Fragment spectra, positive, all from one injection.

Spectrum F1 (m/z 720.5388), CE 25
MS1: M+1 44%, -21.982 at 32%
80.0549 1
80.0601 6
180.1230 1 C7H18NO4+
180.1377 1 C9H19NNaO+
184.0739 1
247.2336 1
720.5388 100 C40H75NNaO8+ precursor
What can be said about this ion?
Lipid HexCer 34:2;O2 (C40H75NO8, [M+Na]+); chains and positions are not fixed. Another ion of the same compound would help confirm this. Retention time: 7.5 min.

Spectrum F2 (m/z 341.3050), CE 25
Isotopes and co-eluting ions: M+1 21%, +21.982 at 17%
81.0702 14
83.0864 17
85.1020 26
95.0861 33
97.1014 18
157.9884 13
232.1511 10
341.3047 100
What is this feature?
Unknown. Retention time: 7.5 min.

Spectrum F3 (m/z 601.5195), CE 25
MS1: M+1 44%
79.0551 14 C6H7+
81.0706 34 C6H9+
83.0862 18 C6H11+
85.1017 14 C6H13+
93.0704 19 C7H9+
95.0863 49 C7H11+
97.1018 18 C7H13+
107.0864 12 C8H11+
109.1018 28 C8H13+
121.1018 24 C9H13+
123.1173 10 C9H15+
135.0701 7
137.1331 8 C10H17+
160.0133 9
163.1482 10 C12H19+
239.2371 8
245.2276 12 C18H29+
265.2543 10 C18H33O+
481.1376 8
601.5209 100 C39H69O4+ precursor
Identity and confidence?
Ion formula C39H69O4+; adduct and structure open. Likely class: Glycerolipids. Retention time: 7.6 min.

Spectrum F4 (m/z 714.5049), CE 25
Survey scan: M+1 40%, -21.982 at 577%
86.0973 34 C5H12N+
146.9820 100 C2H5NaO4P+
173.8979 6
184.0734 9
309.1556 6
334.9120 6
421.2767 6
435.3338 6
509.4547 21 C30H62NaO4+
531.4384 34
592.7127 6
639.1603 6
641.3170 7
655.4341 33 C34H65NaO8P+ (C3H9N lost)
714.5073 38 C37H74NNaO8P+ precursor
Best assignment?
Likely formula C37H74NO8P ([M+Na]+, ion C37H74NNaO8P+). Likely class: Glycerophospholipids. Retention time: 7.6 min.

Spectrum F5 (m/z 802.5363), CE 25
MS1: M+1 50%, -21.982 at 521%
86.0972 31 C5H12N+
146.9820 50 C2H5NaO4P+
184.0733 4
313.2735 5
487.2243 3
597.4871 7
619.4703 100 C32H69NaO7P+ (C12H9NO lost)
743.4630 43
802.5363 29 C44H78NNaO8P+ precursor
Annotation?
Likely formula C44H78NO8P ([M+Na]+, ion C44H78NNaO8P+). Likely class: Glycerophospholipids. Retention time: 7.6 min.

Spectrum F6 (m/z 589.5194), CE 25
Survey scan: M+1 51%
81.0707 34 C6H9+
83.0862 28 C6H11+
93.0706 15 C7H9+
95.0862 38 C7H11+
97.1011 14 C7H13+
103.0325 10
109.1017 22 C8H13+
121.1015 19 C9H13+
135.1175 24 C10H15+
149.1327 13 C11H17+
200.2284 10
251.2369 11
294.7455 11
305.8406 11
325.3494 10 C22H45O+
358.8056 10
437.2223 11
461.6870 11
589.5201 100 C38H69O4+ precursor
What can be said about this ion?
Ion formula C38H69O4+; adduct and structure open. Retention time: 7.7 min.

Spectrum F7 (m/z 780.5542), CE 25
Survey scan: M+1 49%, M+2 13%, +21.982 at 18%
86.0972 5 C5H12N+
184.0736 100 C5H15NO4P+
780.5544 3 C44H79NO8P+ precursor
Identity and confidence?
Likely formula C44H78NO8P ([M+H]+, ion C44H79NO8P+). Retention time: 7.7 min.

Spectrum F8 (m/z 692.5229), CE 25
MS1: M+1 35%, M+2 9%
86.0972 4
184.0735 100 C5H15NO4P+
692.5240 3 C37H75NO8P+ precursor
What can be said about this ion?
Lipid PC 29:0 (C37H74NO8P, [M+H]+); chains and positions are not fixed. Retention time: 7.7 min.

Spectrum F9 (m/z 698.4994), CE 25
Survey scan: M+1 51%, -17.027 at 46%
91.0548 2
119.0859 100 C9H11+
129.0549 3
Best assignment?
Tentative composition C42H68NO7+. Retention time: 7.7 min.

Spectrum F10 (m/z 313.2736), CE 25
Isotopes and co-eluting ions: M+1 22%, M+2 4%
81.0707 10 C6H9+
83.0864 10 C6H11+
85.0655 4 C5H9O+
85.1019 20 C6H13+
95.0863 14 C7H11+
97.1020 7 C7H13+
109.1017 12 C8H13+
111.1173 4 C8H15+
121.1013 4 C9H13+ (C10H24O3 lost)
123.1174 7 C9H15+ (C10H22O3 lost)
126.0562 4
203.9429 3
227.1319 3
239.2376 4 C16H31O+ (C3H6O2 lost)
257.2477 7
271.2243 5
313.2735 100 C19H37O3+ precursor
What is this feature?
Ion formula C19H37O3+; adduct and structure open. Likely class: Glycerolipids. May be an in-source fragment. Retention time: 7.7 min.

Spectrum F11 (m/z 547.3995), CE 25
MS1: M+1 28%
81.0343 11 C5H5O+
81.0703 11 C6H9+
83.0499 46 C5H7O+
83.0865 8 C6H11+
85.1019 12 C6H13+
95.0861 24 C7H11+
97.1015 10 C7H13+
107.0858 20 C8H11+
109.1015 14 C8H13+
111.0443 59 C6H7O2+
119.0856 26 C9H11+
123.1168 11 C9H15+
129.0549 100 C6H9O3+
133.0649 14 C9H9O+
135.0808 68 C9H11O+
227.2579 8
267.2673 8
Identity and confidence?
Ion formula C33H55O6+; adduct and structure open. Retention time: 7.7 min.

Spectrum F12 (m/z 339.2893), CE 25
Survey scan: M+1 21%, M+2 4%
79.0548 2 C6H7+
81.0707 14 C6H9+
83.0863 19 C6H11+
85.1019 4 C6H13+
93.0704 6 C7H9+
95.0862 22 C7H11+
97.0653 3 C6H9O+
97.1018 18 C7H13+
105.0949 1
107.0862 6 C8H11+
109.1016 10 C8H13+
111.0808 2 C7H11O+
111.1171 6 C8H15+
121.1014 11 C9H13+
123.1170 5 C9H15+
125.0961 2 C8H13O+
135.1169 11 C10H15+
137.1322 2
149.1326 6 C11H17+ (C10H22O3 lost)
163.1481 3 C12H19+ (C9H20O3 lost)
165.1640 2 C12H21+ (C9H18O3 lost)
214.2732 2
247.2423 4
265.2523 4
304.3078 2
322.3159 2
339.2896 100 C21H39O3+ precursor
Which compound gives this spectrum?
Ion formula C21H39O3+; adduct and structure open. May be an in-source fragment. Retention time: 7.7 min.

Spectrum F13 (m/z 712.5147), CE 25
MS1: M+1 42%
91.0548 3
111.0446 4
119.0859 100 C9H11+
129.0549 4
133.0652 2
135.0810 3
681.4689 3
Annotation?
Formula only (level 4): C43H69NO7, [M+H]+. Retention time: 7.7 min.

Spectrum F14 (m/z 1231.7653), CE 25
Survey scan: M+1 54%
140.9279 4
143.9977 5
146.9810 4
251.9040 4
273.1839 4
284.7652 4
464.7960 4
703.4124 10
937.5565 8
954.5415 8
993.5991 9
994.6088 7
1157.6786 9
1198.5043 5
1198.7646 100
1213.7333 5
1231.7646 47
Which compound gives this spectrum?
No confident match or formula. Retention time: 7.8 min.

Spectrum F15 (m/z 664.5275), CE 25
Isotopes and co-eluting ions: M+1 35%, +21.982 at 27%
86.0971 4 C5H12N+
184.0735 100 C5H15NO4P+
496.2697 3
664.5261 3 C36H75NO7P+ precursor
Best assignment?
Lipid: PC O-28:0 (C36H74NO7P, [M+H]+). Only the total of carbons and double bonds is known. Retention time: 7.8 min.

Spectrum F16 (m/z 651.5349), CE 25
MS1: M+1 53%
79.0550 20 C6H7+
81.0706 29 C6H9+
83.0863 15 C6H11+
85.1019 19 C6H13+
91.0549 29 C7H7+
93.0705 24 C7H9+
95.0861 33 C7H11+
97.1018 16 C7H13+
105.0703 18 C8H9+
107.0862 9 C8H11+
109.1015 17 C8H13+
111.1174 5 C8H15+
117.0702 15 C9H9+
119.0860 16 C9H11+
121.1016 7 C9H13+
123.1172 8 C9H15+
129.0704 6 C10H9+
131.0858 20 C10H11+
133.1017 10 C10H13+
143.0860 6 C11H11+
145.1015 11 C11H13+
147.1173 5 C11H15+
157.1020 5 C12H13+
159.1171 8 C12H15+
171.1175 5 C13H15+
267.2690 6 C18H35O+
341.3051 11
651.5353 100 C43H71O4+ precursor
What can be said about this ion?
Likely formula C43H72O5 ([M+H-H2O]+, ion C43H71O4+). Retention time: 7.9 min.

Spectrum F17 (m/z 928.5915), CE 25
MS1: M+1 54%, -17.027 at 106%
81.0705 8 C6H9+
93.0706 5 C7H9+
95.0863 6 C7H11+
97.1017 7 C7H13+
103.0900 5
105.0703 9 C8H9+
109.1018 9 C8H13+
117.0703 7 C9H9+
119.0860 6 C9H11+
340.9109 9
341.3054 9
457.6777 6
461.2679 5 C23H42O7P+
611.1102 5
651.5353 100 C36H76O7P+
808.4769 10
Identity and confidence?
Level 3: PI 40:6 | C49H83O13P | [M+NH4]+. Only the total of carbons and double bonds is known. Retention time: 8.0 min.

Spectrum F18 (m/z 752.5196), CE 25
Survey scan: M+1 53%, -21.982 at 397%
86.0971 29 C5H12N+
146.9818 77 C2H5NaO4P+
150.1272 3
184.0737 20
193.0264 3
547.4696 19
569.3682 6
569.4549 100
601.8829 4
636.8298 3
693.4468 34
752.5204 40 C40H76NNaO8P+ precursor
What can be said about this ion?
Likely formula C40H76NO8P ([M+Na]+, ion C40H76NNaO8P+). Likely class: Glycerophospholipids. Retention time: 8.0 min.

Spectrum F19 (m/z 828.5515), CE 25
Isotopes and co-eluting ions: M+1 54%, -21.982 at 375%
86.0971 29 C5H12N+
95.0861 2
146.9819 53 C2H5NaO4P+
184.0735 2
441.2370 2
513.2383 2
623.5046 10
645.4858 100 C34H71NaO7P+ (C12H9NO lost)
769.4785 38
828.5519 29 C46H80NNaO8P+ precursor
Identity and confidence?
Likely formula C46H80NO8P ([M+Na]+, ion C46H80NNaO8P+). Retention time: 8.1 min.

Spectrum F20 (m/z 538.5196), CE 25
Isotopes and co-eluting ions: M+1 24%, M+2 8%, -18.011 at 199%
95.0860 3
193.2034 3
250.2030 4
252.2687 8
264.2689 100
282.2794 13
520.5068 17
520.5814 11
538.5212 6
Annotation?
Cer 18:1;O2/16:0, C34H67NO3, [M+H]+; ceramide by its class-specific fragments. Retention time: 8.1 min.

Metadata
Source: Homo sapiens
Mass spectrometer: Thermo Q Exactive Orbitrap
This injection: genotype: STBD1 knockdown (shSTBD1); extract: methanol-chloroform lipid extraction; method: positive ion mode; material: renal cancer cells; strain: RCC4; medium: DMEM with 10% fetal bovine serum
Study: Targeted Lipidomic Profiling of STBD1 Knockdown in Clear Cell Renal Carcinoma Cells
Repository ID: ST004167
